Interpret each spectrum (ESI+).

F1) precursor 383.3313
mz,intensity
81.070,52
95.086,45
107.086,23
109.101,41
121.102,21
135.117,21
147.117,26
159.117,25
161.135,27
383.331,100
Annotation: Level 2: 24-oxocholesterol (LMST01010133) | C27H44O2 | [M+H-H2O]+ | CC(C)C(=O)CCC(C)C1CCC2C3CC=C4CC(O)CCC4(C)C3CCC12C. Elutes at 294 s.
Assigned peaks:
m/z 383.331 precursor
m/z 159.117 C12H15+
m/z 147.117 C11H15+
m/z 135.117 C10H15+
m/z 121.102 C9H13+
m/z 109.101 C8H13+
m/z 107.086 C8H11+
m/z 95.086 C7H11+
m/z 81.070 C6H9+

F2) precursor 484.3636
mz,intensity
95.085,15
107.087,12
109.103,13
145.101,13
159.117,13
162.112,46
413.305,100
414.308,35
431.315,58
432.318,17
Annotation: Composition C27H50NO6+; not identified further. Likely class: Steroids and steroid derivatives. Elutes at 266 s.
Assigned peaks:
m/z 431.315 C27H43O4+ (2 H2O + NH3 lost)
m/z 413.305 C27H41O3+ (H9NO3 lost)
m/z 162.112 C7H16NO3+
m/z 159.117 C12H15+
m/z 145.101 C11H13+
m/z 107.087 C8H11+
m/z 95.085 C7H11+

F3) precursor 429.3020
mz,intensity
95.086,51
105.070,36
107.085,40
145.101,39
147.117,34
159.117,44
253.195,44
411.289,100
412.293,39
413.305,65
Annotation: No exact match. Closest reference: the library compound, COC(=O)C(CO)CCCC(C)C1CCC2C3C(O)CC4CC(O)CCC4(C)C3CC(O)C12C ([M+H-2H2O]+ 445.3312), shifted by -16.0313 (-CH4). That gives C27H41O4+. Treat the relationship as a lead only. Elutes at 252 s.
Assigned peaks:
m/z 411.289 C27H39O3+ (H2O lost)
m/z 253.195 C19H25+ (C8H16O4 lost)
m/z 159.117 C12H15+
m/z 147.117 C11H15+
m/z 145.101 C11H13+
m/z 107.085 C8H11+
m/z 105.070 C8H9+
m/z 95.086 C7H11+

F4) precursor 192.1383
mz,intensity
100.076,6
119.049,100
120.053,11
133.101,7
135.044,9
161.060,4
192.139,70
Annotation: Composition C12H18NO+; not identified further. Elutes at 237 s.
Assigned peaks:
m/z 192.139 precursor
m/z 133.101 C10H13+ (C2H5NO lost)
m/z 119.049 C8H7O+ (C4H11N lost)
m/z 100.076 C5H10NO+ (C7H8 lost)

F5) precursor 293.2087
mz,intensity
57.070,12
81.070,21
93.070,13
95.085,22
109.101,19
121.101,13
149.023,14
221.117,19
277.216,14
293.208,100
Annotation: Composition C16H30NaO3+; not identified further. Another ion of the same compound would help confirm this. Elutes at 317 s.
Assigned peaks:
m/z 293.208 precursor
m/z 121.101 C9H13+ (C7H17NaO3 lost)
m/z 109.101 C8H13+ (C8H17NaO3 lost)
m/z 95.085 C7H11+ (C9H19NaO3 lost)
m/z 93.070 C7H9+
m/z 81.070 C6H9+
m/z 57.070 C4H9+

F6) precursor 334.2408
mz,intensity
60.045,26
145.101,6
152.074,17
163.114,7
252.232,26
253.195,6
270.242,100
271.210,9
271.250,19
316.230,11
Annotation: Likely formula C17H35NO3S ([M+H]+, ion C17H36NO3S+). Elutes at 276 s.
Possible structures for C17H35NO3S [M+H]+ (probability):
CCCCCCCCCCCC(=O)NC(CO)CCS(C)=O (in silico) 19%
none of these 81%
Assigned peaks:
m/z 316.230 C17H34NO2S+ (H2O lost)
m/z 271.210 C16H31OS+ (CH5NO2 lost)
m/z 270.242 C16H32NO2+ (CH4OS lost)
m/z 252.232 C16H30NO+ (CH6O2S lost)
m/z 152.074 C5H14NO2S+ (C12H22O lost)
m/z 145.101 C11H13+ (C6H23NO3S lost)
m/z 60.045 C2H6NO+

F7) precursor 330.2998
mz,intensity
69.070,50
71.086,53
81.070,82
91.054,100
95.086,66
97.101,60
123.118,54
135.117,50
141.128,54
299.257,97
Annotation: Composition C19H40NO3+; not identified further. Elutes at 347 s.
Assigned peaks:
m/z 299.257 C18H35O3+ (CH5N lost)
m/z 141.128 C9H17O+ (C10H23NO2 lost)
m/z 135.117 C10H15+ (C9H25NO3 lost)
m/z 97.101 C7H13+
m/z 95.086 C7H11+
m/z 91.054 C7H7+
m/z 81.070 C6H9+
m/z 71.086 C5H11+
m/z 69.070 C5H9+

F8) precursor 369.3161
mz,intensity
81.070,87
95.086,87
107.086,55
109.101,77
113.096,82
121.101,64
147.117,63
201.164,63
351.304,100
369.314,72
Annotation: Composition C26H41O+; not identified further. Likely class: Steroids and steroid derivatives. Elutes at 309 s.
Assigned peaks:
m/z 369.314 precursor
m/z 351.304 C26H39+ (H2O lost)
m/z 201.164 C15H21+ (C11H20O lost)
m/z 147.117 C11H15+
m/z 121.101 C9H13+
m/z 113.096 C7H13O+
m/z 109.101 C8H13+
m/z 107.086 C8H11+
m/z 95.086 C7H11+
m/z 81.070 C6H9+

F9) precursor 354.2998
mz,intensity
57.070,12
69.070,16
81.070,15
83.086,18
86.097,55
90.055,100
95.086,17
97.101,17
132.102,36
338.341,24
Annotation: Likely formula C21H39NO3 ([M+H]+, ion C21H40NO3+). Elutes at 341 s.
Assigned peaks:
m/z 132.102 C6H14NO2+
m/z 97.101 C7H13+
m/z 95.086 C7H11+
m/z 90.055 C3H8NO2+
m/z 86.097 C5H12N+
m/z 83.086 C6H11+
m/z 81.070 C6H9+
m/z 69.070 C5H9+
m/z 57.070 C4H9+

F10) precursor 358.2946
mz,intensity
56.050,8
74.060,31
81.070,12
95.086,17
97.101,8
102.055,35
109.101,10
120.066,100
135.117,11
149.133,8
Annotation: [M+H]+ of C20H39NO4. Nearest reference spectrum Thr-C16:0, CCCCCCCCCCCCCCCC(=O)NC(C(=O)O)C(C)O; the fit is partial, so an isomer is as likely. The spectrum does not separate it from CCCCCCCCCCCCCCCC(=O)NC(CCO)C(=O)O. Elutes at 333 s.
Assigned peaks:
m/z 120.066 C4H10NO3+
m/z 109.101 C8H13+
m/z 102.055 C4H8NO2+
m/z 97.101 C7H13+
m/z 95.086 C7H11+
m/z 81.070 C6H9+
m/z 74.060 C3H8NO+
m/z 56.050 C3H6N+

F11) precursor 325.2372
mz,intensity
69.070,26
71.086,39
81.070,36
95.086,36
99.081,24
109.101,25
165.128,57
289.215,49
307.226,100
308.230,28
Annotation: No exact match. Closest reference: FA 18:2;O ([M+H]+ 297.2424), shifted by +27.9949 (+CO). That gives C19H32O4 ([M+H]+). The formula is firmer than the structure. Elutes at 312 s.
Assigned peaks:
m/z 307.226 C19H31O3+ (H2O lost)
m/z 289.215 C19H29O2+ (2 H2O lost)
m/z 165.128 C11H17O+ (C8H16O3 lost)
m/z 109.101 C8H13+
m/z 99.081 C6H11O+
m/z 95.086 C7H11+
m/z 81.070 C6H9+
m/z 71.086 C5H11+
m/z 69.070 C5H9+

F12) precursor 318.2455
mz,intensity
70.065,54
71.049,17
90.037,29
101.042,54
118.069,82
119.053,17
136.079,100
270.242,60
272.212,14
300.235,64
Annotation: Likely formula C17H35NO2S ([M+H]+, ion C17H36NO2S+). Elutes at 316 s.
Possible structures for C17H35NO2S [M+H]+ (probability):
N-(1-hydroxy-4-methylsulfanylbutan-2-yl)dodecanamide, CCCCCCCCCCCC(=O)NC(CO)CCSC 23%
none of these 77%
Assigned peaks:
m/z 300.235 C17H34NOS+ (H2O lost)
m/z 270.242 C16H32NO2+ (CH4S lost)
m/z 136.079 C5H14NOS+ (C12H22O lost)
m/z 119.053 C5H11OS+ (C12H25NO lost)
m/z 118.069 C5H12NS+
m/z 101.042 C5H9S+
m/z 90.037 C3H8NS+
m/z 71.049 C4H7O+
m/z 70.065 C4H8N+

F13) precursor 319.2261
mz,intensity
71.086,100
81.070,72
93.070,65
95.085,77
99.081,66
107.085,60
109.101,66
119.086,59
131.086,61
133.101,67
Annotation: Unassigned. Elutes at 320 s.

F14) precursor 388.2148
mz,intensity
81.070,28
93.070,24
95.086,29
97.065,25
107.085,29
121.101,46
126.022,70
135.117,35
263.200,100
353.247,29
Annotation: Best ion formula, uncertain: C19H34NO5S+. Elutes at 270 s.
Assigned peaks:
m/z 263.200 C17H27O2+ (C2H7NO3S lost)
m/z 135.117 C10H15+
m/z 126.022 C2H8NO3S+
m/z 121.101 C9H13+
m/z 107.085 C8H11+
m/z 97.065 C6H9O+
m/z 95.086 C7H11+
m/z 93.070 C7H9+
m/z 81.070 C6H9+

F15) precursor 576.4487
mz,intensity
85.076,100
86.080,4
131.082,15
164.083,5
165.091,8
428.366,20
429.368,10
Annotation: No confident match or formula. Elutes at 361 s.

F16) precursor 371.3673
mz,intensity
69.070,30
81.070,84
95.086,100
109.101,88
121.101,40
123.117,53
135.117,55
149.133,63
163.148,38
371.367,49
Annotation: Composition C27H47+; not identified further. Likely class: Steroids and steroid derivatives. Elutes at 460 s.
Assigned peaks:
m/z 371.367 precursor
m/z 163.148 C12H19+
m/z 149.133 C11H17+
m/z 135.117 C10H15+
m/z 123.117 C9H15+
m/z 121.101 C9H13+
m/z 109.101 C8H13+
m/z 95.086 C7H11+
m/z 81.070 C6H9+
m/z 69.070 C5H9+

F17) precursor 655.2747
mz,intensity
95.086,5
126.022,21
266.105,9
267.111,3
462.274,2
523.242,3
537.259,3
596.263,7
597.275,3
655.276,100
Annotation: Not annotated. Elutes at 257 s.

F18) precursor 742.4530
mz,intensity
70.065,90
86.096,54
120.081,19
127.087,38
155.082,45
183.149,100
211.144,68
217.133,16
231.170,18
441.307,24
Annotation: Likely formula C38H59N7O8 ([M+H]+, ion C38H60N7O8+). Likely class: Polypeptides. Elutes at 204 s.
Possible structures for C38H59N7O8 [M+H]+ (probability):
CCC(C)C(NC(=O)C(NC(=O)C1CCCN1C(=O)C(Cc1ccccc1)NC(=O)C1CCCN1C(=O)CN)C(C)CC)C(=O)NC(C(=O)O)C(C)C 48%
CCC(C)C(NC(=O)C1CCCN1C(=O)C(Cc1ccccc1)NC(=O)C1CCCN1C(=O)CN)C(=O)NC(CC(C)C)C(=O)NC(C(=O)O)C(C)C 12%
none of these 40%
Assigned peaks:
m/z 441.307 C22H41N4O5+
m/z 231.170 C11H23N2O3+
m/z 217.133 C13H17N2O+
m/z 211.144 C11H19N2O2+
m/z 183.149 C10H19N2O+
m/z 155.082 C7H11N2O2+
m/z 127.087 C6H11N2O+
m/z 120.081 C8H10N+
m/z 86.096 C5H12N+
m/z 70.065 C4H8N+

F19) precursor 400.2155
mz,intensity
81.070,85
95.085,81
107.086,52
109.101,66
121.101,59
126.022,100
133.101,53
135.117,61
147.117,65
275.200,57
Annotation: C20H34NO5S+ fits the precursor and fragments; [M+H]+ of C20H33NO5S. Structure not assigned. Elutes at 272 s.
Assigned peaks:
m/z 275.200 C18H27O2+ (C2H7NO3S lost)
m/z 147.117 C11H15+
m/z 135.117 C10H15+
m/z 133.101 C10H13+
m/z 126.022 C2H8NO3S+
m/z 121.101 C9H13+
m/z 109.101 C8H13+
m/z 107.086 C8H11+
m/z 95.085 C7H11+
m/z 81.070 C6H9+

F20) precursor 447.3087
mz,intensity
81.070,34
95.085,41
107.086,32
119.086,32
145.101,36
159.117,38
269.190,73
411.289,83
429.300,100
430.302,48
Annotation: Level 3: related to the [M+H-H2O]+ ion of cholic acid, CC(CCC(=O)O)C1CCC2C3C(O)CC4CC(O)CCC4(C)C3CC(O)C12C, with +C3H4O (+56.0262 Da). That gives C27H43O5+. The link is tentative. Elutes at 231 s.
Assigned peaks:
m/z 429.300 C27H41O4+ (H2O lost)
m/z 411.289 C27H39O3+ (2 H2O lost)
m/z 269.190 C19H25O+ (C8H18O4 lost)
m/z 159.117 C12H15+
m/z 145.101 C11H13+
m/z 119.086 C9H11+
m/z 107.086 C8H11+
m/z 95.085 C7H11+
m/z 81.070 C6H9+

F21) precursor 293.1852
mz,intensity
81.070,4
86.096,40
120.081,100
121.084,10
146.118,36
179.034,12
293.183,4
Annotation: Likely formula C16H24N2O3 ([M+H]+, ion C16H25N2O3+). Likely class: Carboxylic acids and derivatives. Elutes at 173 s.
Possible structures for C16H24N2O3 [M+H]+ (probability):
COC(=O)C(CC(C)C)NC(=O)C(N)Cc1ccccc1 20%
none of these 80%
Assigned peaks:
m/z 293.183 precursor
m/z 146.118 C7H16NO2+ (C9H9NO lost)
m/z 120.081 C8H10N+ (C8H15NO3 lost)
m/z 86.096 C5H12N+
m/z 81.070 C6H9+

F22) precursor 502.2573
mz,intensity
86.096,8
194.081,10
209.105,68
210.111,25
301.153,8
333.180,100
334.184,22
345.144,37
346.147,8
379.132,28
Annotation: Unknown. Elutes at 196 s.

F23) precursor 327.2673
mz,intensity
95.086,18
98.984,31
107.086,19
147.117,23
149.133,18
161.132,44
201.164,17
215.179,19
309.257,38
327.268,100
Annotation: Composition C23H35O+; not identified further. Elutes at 279 s.
Assigned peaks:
m/z 327.268 precursor
m/z 309.257 C23H33+ (H2O lost)
m/z 215.179 C16H23+ (C7H12O lost)
m/z 201.164 C15H21+ (C8H14O lost)
m/z 161.132 C12H17+ (C11H18O lost)
m/z 149.133 C11H17+ (C12H18O lost)
m/z 147.117 C11H15+ (C12H20O lost)
m/z 107.086 C8H11+
m/z 95.086 C7H11+

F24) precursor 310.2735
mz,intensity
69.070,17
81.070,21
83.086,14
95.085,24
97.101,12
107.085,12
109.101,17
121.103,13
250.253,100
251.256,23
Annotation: Composition C19H36NO2+; not identified further. Elutes at 319 s.
Assigned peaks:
m/z 250.253 C17H32N+ (C2H4O2 lost)
m/z 109.101 C8H13+
m/z 107.085 C8H11+
m/z 97.101 C7H13+
m/z 95.085 C7H11+
m/z 83.086 C6H11+
m/z 81.070 C6H9+
m/z 69.070 C5H9+

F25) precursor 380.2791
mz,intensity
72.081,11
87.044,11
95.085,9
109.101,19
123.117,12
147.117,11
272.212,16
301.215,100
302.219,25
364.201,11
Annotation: Composition C22H38NO4+; not identified further. Elutes at 317 s.
Assigned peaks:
m/z 301.215 C20H29O2+ (C2H9NO2 lost)
m/z 272.212 C19H28O+•
m/z 147.117 C11H15+
m/z 123.117 C9H15+
m/z 109.101 C8H13+
m/z 95.085 C7H11+
m/z 87.044 C4H7O2+
m/z 72.081 C4H10N+

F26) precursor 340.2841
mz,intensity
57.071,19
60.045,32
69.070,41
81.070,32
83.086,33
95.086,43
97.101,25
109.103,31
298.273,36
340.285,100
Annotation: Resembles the [M+H-H2O]+ spectrum of MG 18:1 (m/z 339.2894); the precursor differs by +N -CH. That gives C20H38NO3+. The link is tentative. Elutes at 334 s.
Assigned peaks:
m/z 340.285 precursor
m/z 97.101 C7H13+
m/z 95.086 C7H11+
m/z 83.086 C6H11+
m/z 81.070 C6H9+
m/z 69.070 C5H9+
m/z 57.071 C4H9+

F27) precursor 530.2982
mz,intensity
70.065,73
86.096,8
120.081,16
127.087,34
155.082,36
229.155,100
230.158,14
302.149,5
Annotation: Likely formula C27H39N5O6 ([M+H]+, ion C27H40N5O6+). Likely class: Polypeptides. Elutes at 173 s.
Possible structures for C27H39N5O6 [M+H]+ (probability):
CCC(C)C(NC(=O)C1CCCN1C(=O)C(Cc1ccccc1)NC(=O)C1CCCN1C(=O)CN)C(=O)O 49%
CC(C)CC(NC(=O)C1CCCN1C(=O)C(Cc1ccccc1)NC(=O)C1CCCN1C(=O)CN)C(=O)O 21%
none of these 30%
Assigned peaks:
m/z 302.149 C16H20N3O3+
m/z 229.155 C11H21N2O3+
m/z 155.082 C7H11N2O2+
m/z 127.087 C6H11N2O+
m/z 120.081 C8H10N+
m/z 86.096 C5H12N+
m/z 70.065 C4H8N+

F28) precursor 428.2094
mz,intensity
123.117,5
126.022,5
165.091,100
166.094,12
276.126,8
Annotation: Composition C21H34NO6S+; not identified further. Elutes at 218 s.
Assigned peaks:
m/z 276.126 C12H22NO4S+ (C9H12O2 lost)
m/z 165.091 C10H13O2+
m/z 126.022 C2H8NO3S+
m/z 123.117 C9H15+

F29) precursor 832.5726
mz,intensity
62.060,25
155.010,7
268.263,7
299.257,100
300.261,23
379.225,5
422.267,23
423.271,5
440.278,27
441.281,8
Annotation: Unassigned. Elutes at 302 s.

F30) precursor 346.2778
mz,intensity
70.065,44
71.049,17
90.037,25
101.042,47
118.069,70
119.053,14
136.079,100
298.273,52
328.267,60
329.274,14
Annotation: Likely formula C19H39NO2S ([M+H]+, ion C19H40NO2S+). Elutes at 332 s.
Assigned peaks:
m/z 328.267 C19H38NOS+ (H2O lost)
m/z 298.273 C18H36NO2+ (CH4S lost)
m/z 136.079 C5H14NOS+
m/z 119.053 C5H11OS+
m/z 118.069 C5H12NS+
m/z 101.042 C5H9S+
m/z 90.037 C3H8NS+
m/z 71.049 C4H7O+
m/z 70.065 C4H8N+

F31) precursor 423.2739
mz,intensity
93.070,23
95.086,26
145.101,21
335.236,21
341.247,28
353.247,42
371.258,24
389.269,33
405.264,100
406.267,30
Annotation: Level 3: related to the [M+H]+ ion of a known compound, CC(CCC(=O)O)C1CCC2C3C(=O)C(O)C4CC(O)CCC4(C)C3CCC12C, with +O (+15.9949 Da). Formula C24H38O6, [M+H]+. Treat the relationship as a lead only. Elutes at 258 s.
Assigned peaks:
m/z 405.264 C24H37O5+ (H2O lost)
m/z 341.247 C23H33O2+ (CH6O4 lost)
m/z 145.101 C11H13+
m/z 95.086 C7H11+
m/z 93.070 C7H9+

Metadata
Sample origin: Mus musculus
Acquired on: Q-Exactive
Preparation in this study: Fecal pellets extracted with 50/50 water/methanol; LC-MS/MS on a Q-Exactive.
Latitude and longitude as deposited: 32.84 N, 117.26 W
Extract: 50/50 water/methanol
Dose: 8 weeks
Cage: 3
Treatment: room air control
Time: collection 2
Genotype: LDLR knockout
Material: feces
Medium: high-fat diet
Setting: On counter
Project: Mouse Fecal Metabolites
